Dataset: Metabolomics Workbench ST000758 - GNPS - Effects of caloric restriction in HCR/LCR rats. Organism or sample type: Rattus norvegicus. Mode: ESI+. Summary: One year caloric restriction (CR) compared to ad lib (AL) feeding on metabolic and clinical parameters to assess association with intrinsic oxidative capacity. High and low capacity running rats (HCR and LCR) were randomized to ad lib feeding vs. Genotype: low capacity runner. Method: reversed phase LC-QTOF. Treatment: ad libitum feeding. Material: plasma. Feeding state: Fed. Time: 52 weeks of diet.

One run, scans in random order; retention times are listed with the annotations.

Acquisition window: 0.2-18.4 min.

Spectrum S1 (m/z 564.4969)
strong (>30%): 161.0955 [C11H13O+] 203.1068 [C13H15O2+] 473.3963 529.4601 [C35H61O3+ (loss of H2O + NH3)]
medium (5-30%): 165.0546 [C9H9O3+] 217.1586 [C15H21O+] 221.1165 [C13H17O3+] 259.1710 [C17H23O2+] 435.3473 [C27H47O4+ (loss of C8H19N)] 491.4102 [C31H55O4+ (loss of C4H11N)] 564.4940 [C35H66NO4+ precursor]
weak (<5%): 219.1710 487.4467 519.4635
Result: C35H66NO4+; most likely C35H62O4 as [M+NH4]+. No structure assigned. Likely class: Fatty Acyls. Elutes at 446 s.
Ranked candidates for C35H62O4 [M+NH4]+: CCCCCCCCCCCCCCCCCCOC(=O)CC(O)c1cc(C(C)(C)C)c(O)c(C(C)(C)C)c1 0.32; CCCCCCCCCCCCCCCCCCOC(=O)C(CO)c1cc(C(C)(C)C)c(O)c(C(C)(C)C)c1 0.04; CCCCCCCCCCCCCCCCCCOC(=O)C(O)Cc1cc(C(C)(C)C)c(O)c(C(C)(C)C)c1 0.04; CCCCCCCCCCCCCCCCCCOC(=O)CCc1cc(C(C)(C)C)c(OO)c(C(C)(C)C)c1 0.04; something else 0.56

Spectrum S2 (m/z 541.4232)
strong (>30%): 369.3530 [C27H45+ (loss of C8H12O4)]
medium (5-30%): 161.1317 [C12H17+] 383.3317 [C27H43O+ (loss of C8H14O3)] 541.4236 [C35H57O4+ precursor]
weak (<5%): 147.1172 175.1477 [C13H19+] 243.2103 259.2415 287.2697 499.3853
Result: Composition C35H57O4+; not identified further. Likely class: Steroids and steroid derivatives. Elutes at 326 s.

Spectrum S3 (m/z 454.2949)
strong (>30%): 313.2747 [C19H37O3+ (loss of C2H8NO4P)] 454.2937 [C21H45NO7P+ precursor]
medium (5-30%): 282.2788 [C18H36NO+ (loss of C3H9O6P)] 393.2406 [C19H38O6P+ (loss of C2H7NO)] 436.2821 [C21H43NO6P+ (loss of H2O)]
weak (<5%): 155.0085
Result: LPE 16:0, C21H44NO7P, [M+H]+ (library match). Compound class: lysophosphatidylethanolamine. Elutes at 101 s.

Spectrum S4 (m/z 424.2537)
strong (>30%): 136.9723 [C3H5O2S2+] 164.9669 [C4H5O3S2+] 182.9783 [C4H7O4S2+] 295.1040 [C12H23O4S2+ (loss of C8H19N)] 407.2306 [C20H39O4S2+ (loss of NH3)] 424.2555 [C20H42NO4S2+ precursor]
medium (5-30%): 108.9767 [C2H5OS2+] 133.0844 149.0225 239.1497 407.3250
weak (<5%): 71.0872 195.1345 407.3385
Result: C20H42NO4S2+; most likely C20H38O4S2 as [M+NH4]+. No structure assigned. Elutes at 242 s.
Ranked candidates for C20H38O4S2 [M+NH4]+: CCCCC(CC)COC(=O)CSSCC(=O)OCC(CC)CCCC 0.29; CC(C)CCCCCOC(=O)CSSCC(=O)OCCCCCC(C)C 0.14; octyl 2-[(2-octoxy-2-oxoethyl)disulfanyl]acetate, CCCCCCCCOC(=O)CSSCC(=O)OCCCCCCCC 0.07; CCCCC(C)CCOC(=O)CSSCC(=O)OCCC(C)CCCC 0.04; CC(C)CCC(C)COC(=O)CSSCC(=O)OCC(C)CCC(C)C 0.03; something else 0.43

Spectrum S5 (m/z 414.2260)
strong (>30%): 119.0863 [C9H11+] 263.1279 [C15H19O4+ (loss of C9H13NO)] 397.2013 [C24H29O5+ (loss of NH3)] 414.2286 [C24H32NO5+ precursor]
medium (5-30%): 107.0859 [C8H11+] 129.0538 [C6H9O3+] 133.0641 [C9H9O+] 135.0804 [C9H11O+] 247.1327 [C15H19O3+ (loss of C9H13NO2)]
weak (<5%): 95.0501 159.1169 171.1159 207.1012 217.1227 [C14H17O2+ (loss of C10H15NO3)]
Result: Composition C24H32NO5+; not identified further. Elutes at 59 s.

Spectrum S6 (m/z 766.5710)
strong (>30%): 766.5688 [C44H81NO7P+ precursor]
medium (5-30%): 184.0734 [C5H15NO4P+] 369.3523 [C27H45+]
weak (<5%): 243.2121 [C18H27+] 367.3394 [C27H43+] 381.1925 383.3348 [C27H43O+] 579.4374 [C31H64O7P+ (loss of C13H17N)] 707.4728 731.5355 [C44H76O6P+ (loss of H2O + NH3)] 736.5679 [C43H79NO6P+ (loss of CH2O)] 748.5333 748.5711 [C44H79NO6P+ (loss of H2O)] 749.5269
Result: Level 3: PC O-36:5 | C44H80NO7P | [M+H]+. Elutes at 370 s.

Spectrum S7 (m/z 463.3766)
strong (>30%): 445.3666 [C29H49O3+ (loss of H2O)] 463.3801 [C29H51O4+ precursor]
medium (5-30%): 139.0764 [C8H11O2+] 177.0928 [C11H13O2+] 179.0710 [C10H11O3+] 193.0803 342.0139 399.3570 399.3831 403.3606 [C27H47O2+ (loss of C2H4O2)] 417.3765 [C28H49O2+ (loss of CH2O2)] 427.3615 [C29H47O2+ (loss of 2 H2O)]
weak (<5%): 137.0587 [C8H9O2+] 167.0678
Result: C29H51O4+; most likely C29H50O4 as [M+H]+. No structure assigned. Elutes at 211 s.
Ranked candidates for C29H50O4 [M+H]+: CC1=C(C)C(=O)C2(CCC(C)(O)CCCC(C)CCCC(C)CCCC(C)C)OC2(C)C1=O 0.12; Alpha-Tocospiro A, CC(=O)C1(O)C(C)=C(C)C(=O)C12CCC(C)(CCCC(C)CCCC(C)CCCC(C)C)O2 0.11; CC1=C(CCC(C)(O)CCCC(C)CCCC(C)CCCC(C)C)C(=O)C2(C)OC2(C)C1=O 0.11; CC(=O)C12OC(C)(CCCC(C)CCCC(C)CCCC(C)C)CCC1(O)C(=O)C(C)=C2C 0.05; CC1=C2CCC(C)(CCCC(C)CCCC(C)CCCC(C)C)OC23OC3(C)C(C)(O)C1=O 0.03; something else 0.58

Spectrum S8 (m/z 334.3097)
strong (>30%): 317.2841 [C22H37O+ (loss of NH3)] 334.3102 [C22H40NO+ precursor]
medium (5-30%): 81.0702 [C6H9+] 95.0850 [C7H11+] 109.1024 [C8H13+] 121.1036 123.1161 [C9H15+] 299.2762 [C22H35+ (loss of H2O + NH3)]
weak (<5%): 67.0557 [C5H7+] 135.1188 147.1151 149.1316 [C11H17+ (loss of C11H23NO)] 151.1491 [C11H19+ (loss of C11H21NO)] 317.1877
Result: Composition C22H40NO+; not identified further. Elutes at 198 s.

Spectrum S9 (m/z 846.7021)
strong (>30%): 666.6398 [C42H84NO4+ (loss of C6H12O6)] 684.6480 [C42H86NO5+ (loss of C6H10O5)]
medium (5-30%): 369.3572 547.3989 549.4058 573.4193 603.5327 648.6263 [C42H82NO3+ (loss of C6H14O7)] 759.5695 788.6109 829.6634
weak (<5%): 264.2625 573.4047 786.6403 [C45H88NO9+ (loss of C3H8O)]
Result: C48H96NO10+; most likely C48H95NO10 as [M+H]+. No structure assigned. Likely class: Sphingolipids. Elutes at 485 s.

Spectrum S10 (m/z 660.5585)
strong (>30%): 339.2892 [C21H39O3+] 369.3513 [C27H45+] 625.5172 [C41H69O4+ (loss of H2O + NH3)] 643.5297 [C41H71O5+ (loss of NH3)] 660.5519 [C41H74NO5+ precursor]
medium (5-30%): 203.1797 [C15H23+] 269.2224 287.2366 [C20H31O+] 313.2750 [C19H37O3+] 337.2706 361.2740 [C23H37O3+] 582.4918 [C38H64NO3+ (loss of C3H10O2)] 583.4614
weak (<5%): 387.2879 [C25H39O3+]
Result: diacylglycerol; DG 38:5; C41H70O5; [M+NH4]+. Elutes at 461 s.

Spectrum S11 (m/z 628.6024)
strong (>30%): 628.6021 [C42H78NO2+ precursor]
medium (5-30%): 262.2527 [C18H32N+] 264.2720 369.3501 [C27H45+]
weak (<5%): 88.1117 [C5H14N+] 252.2696 [C17H34N+] 282.2766 282.2908 355.0695 371.0999 411.3463 593.5522 610.5765 611.5092
Result: [M+H-H2O]+ of Cer 42:3;O2, C42H79NO3 (rule-based lipid annotation). Elutes at 489 s.

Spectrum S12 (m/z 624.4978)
strong (>30%): 369.3517 [C27H45+] 589.4592 [C40H61O3+ (loss of H2O + NH3)] 624.5002 [C40H66NO4+ precursor]
medium (5-30%): 221.1177 [C13H17O3+] 607.4717 [C40H63O4+ (loss of NH3)]
weak (<5%): 143.0852 175.1452 189.1705 215.1760 238.1476 256.1542 287.2728 370.3585 383.3596
Result: C40H66NO4+; most likely C40H62O4 as [M+NH4]+. No structure assigned. Likely class: Steroids and steroid derivatives. Elutes at 397 s.
Ranked candidates for C40H62O4 [M+NH4]+: CC(C)CCCC(C)C1CCC2C3CC=C4CC(OC(=O)CCCCOC(=O)C5CC6C=CC5C6)CCC4(C)C3CCC12C 0.11; something else 0.89

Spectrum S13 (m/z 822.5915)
strong (>30%): 822.5995 [C47H85NO8P+ precursor]
medium (5-30%): 184.0733 [C5H15NO4P+] 735.5726
weak (<5%): 369.3534 [C27H45+] 734.5659 763.4661 787.5998 804.5719 805.5753
Result: C47H85NO8P+; most likely C47H84NO8P as [M+H]+. No structure assigned. Likely class: Glycerophospholipids. Elutes at 396 s.

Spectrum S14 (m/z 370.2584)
strong (>30%): 299.2007 [C20H27O2+ (loss of H9NO3)] 317.2139 [C20H29O3+ (loss of 2 H2O + NH3)] 335.2197 [C20H31O4+ (loss of H2O + NH3)] 370.2610 [C20H36NO5+ precursor]
medium (5-30%): 117.0687 131.0841 149.0961 [C10H13O+] 169.0971 177.0922 [C11H13O2+ (loss of C9H23NO3)] 181.0990 195.1007 [C11H15O3+ (loss of C9H21NO2)] 207.1016 281.1927 [C20H25O+ (loss of H11NO4)] 353.2519
Result: C20H36NO5+; most likely C20H32O5 as [M+NH4]+. No structure assigned. Elutes at 30 s.
Ranked candidates for C20H32O5 [M+NH4]+: Prostaglandin E2, CCCCCC(O)C=CC1C(O)CC(=O)C1CC=CCCCC(=O)O 0.37; PGI2, CCCCCC(O)C=CC1C(O)CC2OC(=CCCCC(=O)O)CC21 0.17; CCCCCC=CCC(O)C=CC1C(O)CC(=O)C1CCCC(=O)O 0.13; Thromboxane A2, CCCCCC(O)C=CC1OC2CC(O2)C1CC=CCCCC(=O)O 0.07; CCCCCC1C(O)CC(=O)C1C=CC(O)CC=CCCCC(=O)O 0.06; something else 0.20

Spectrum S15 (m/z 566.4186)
strong (>30%): 566.4187 [C29H61NO7P+ precursor]
medium (5-30%): 184.0726 [C5H15NO4P+] 548.4078 [C29H59NO6P+ (loss of H2O)]
weak (<5%): 104.1063 [C5H14NO+] 149.0190 383.3508 [C24H47O3+ (loss of C5H14NO4P)] 513.4552 522.4004 549.3884 [C29H58O7P+ (loss of NH3)] 549.4551
Result: Lipid: LPC 21:0 (C29H60NO7P, [M+H]+). Elutes at 219 s.

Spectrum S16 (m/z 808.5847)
strong (>30%): 808.5863 [C46H83NO8P+ precursor]
medium (5-30%): 184.0733 [C5H15NO4P+] 790.5751 [C46H81NO7P+ (loss of H2O)]
weak (<5%): 749.5085 773.5588
Result: C46H83NO8P+; most likely C46H82NO8P as [M+H]+. No structure assigned. Likely class: Glycerophospholipids. Elutes at 319 s.

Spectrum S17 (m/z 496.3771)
strong (>30%): 496.3740 [C25H55NO6P+ precursor]
medium (5-30%): 184.0734 [C5H15NO4P+] 453.3344 [C23H50O6P+ (loss of C2H5N)] 478.3601
weak (<5%): 62.0626 75.0455 [C3H7O2+] 104.1064 [C5H14NO+] 283.1742 355.3502 355.3684 435.3234 [C23H48O5P+ (loss of C2H7NO)] 443.3497 461.3609 479.3930
Result: Composition C25H55NO6P+; not identified further. Likely class: Glycerophospholipids. Elutes at 235 s.

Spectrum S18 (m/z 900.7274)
strong (>30%): 900.7220 [C55H98NO8+ precursor]
medium (5-30%): 573.4907 [C37H65O4+] 575.5005 [C37H67O4+] 603.4617 [C37H63O6+] 605.4764 [C37H65O6+] 627.4609 [C39H63O6+] 629.4797 [C39H65O6+] 865.6935 [C55H93O7+ (loss of H2O + NH3)] 883.6969 [C55H95O8+ (loss of NH3)]
weak (<5%): 291.1985 293.2072 601.4531 609.4398 [C35H61O8+] 883.7424
Result: Composition C55H98NO8+; not identified further. Likely class: Glycerolipids. Elutes at 511 s.

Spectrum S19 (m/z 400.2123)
strong (>30%): 88.1129 133.0651 [C9H9O+] 187.1117 [C13H15O+] 233.1168 [C14H17O3+ (loss of C9H13NO2)] 400.2130 [C23H30NO5+ precursor]
medium (5-30%): 119.0856 [C9H11+] 157.1010 [C12H13+] 159.1167 [C12H15+] 169.1016 [C13H13+] 249.1141 [C14H17O4+ (loss of C9H13NO)] 337.1779 [C22H25O3+ (loss of CH5NO2)] 383.1882 [C23H27O5+ (loss of NH3)]
weak (<5%): 105.0699 365.3076
Result: Composition C23H30NO5+; not identified further. Elutes at 64 s.

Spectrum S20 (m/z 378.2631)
strong (>30%): 325.2163 [C22H29O2+ (loss of 2 H2O + NH3)]
medium (5-30%): 91.0554 [C7H7+] 117.0700 [C9H9+] 119.0854 [C9H11+] 129.0704 [C10H9+] 131.0866 [C10H11+] 143.0863 [C11H11+] 145.1016 [C11H13+] 155.0864 [C12H11+] 157.1016 [C12H13+] 169.1019 [C13H13+] 171.1184 [C13H15+] 183.1159 [C14H15+ (loss of C8H21NO4)] 343.2269 [C22H31O3+ (loss of H2O + NH3)]
Result: Level 3: C22H32O4 | [M+NH4]+ | Iloprost or isomer | CC#CCC(C)C(O)C=CC1C(O)CC2CC(=CCCCC(=O)O)CC21. Belongs to Lipids and lipid-like molecules / Fatty Acyls. Elutes at 31 s.

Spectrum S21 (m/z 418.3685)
strong (>30%): 383.3308 [C27H43O+ (loss of H2O + NH3)] 401.3428 [C27H45O2+ (loss of NH3)]
medium (5-30%): 365.3217 [C27H41+ (loss of 2 H2O + NH3)] 418.3672 [C27H48NO2+ precursor]
weak (<5%): 175.1129 207.2160 355.3343
Result: Composition C27H48NO2+; not identified further. Likely class: Steroids and steroid derivatives. Elutes at 252 s.

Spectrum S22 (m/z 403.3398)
strong (>30%): 385.3302 [C23H45O4+ (loss of H2O)]
medium (5-30%): 244.1831 386.3155 403.3395 [C23H47O5+ precursor]
weak (<5%): 71.0520 83.0866 85.1042 163.1497 175.1496 280.9257 289.2780 299.0327 386.3384
Result: C23H47O5+; most likely C23H46O5 as [M+H]+. No structure assigned. Elutes at 206 s.
Ranked candidates for C23H46O5 [M+H]+: [3-hydroxy-2,2-bis(hydroxymethyl)propyl] octadecanoate, CCCCCCCCCCCCCCCCCC(=O)OCC(CO)(CO)CO 0.14; [2-hydroxy-3-(2-hydroxyethoxy)propyl] octadecanoate, CCCCCCCCCCCCCCCCCC(=O)OCC(O)COCCO 0.07; something else 0.79
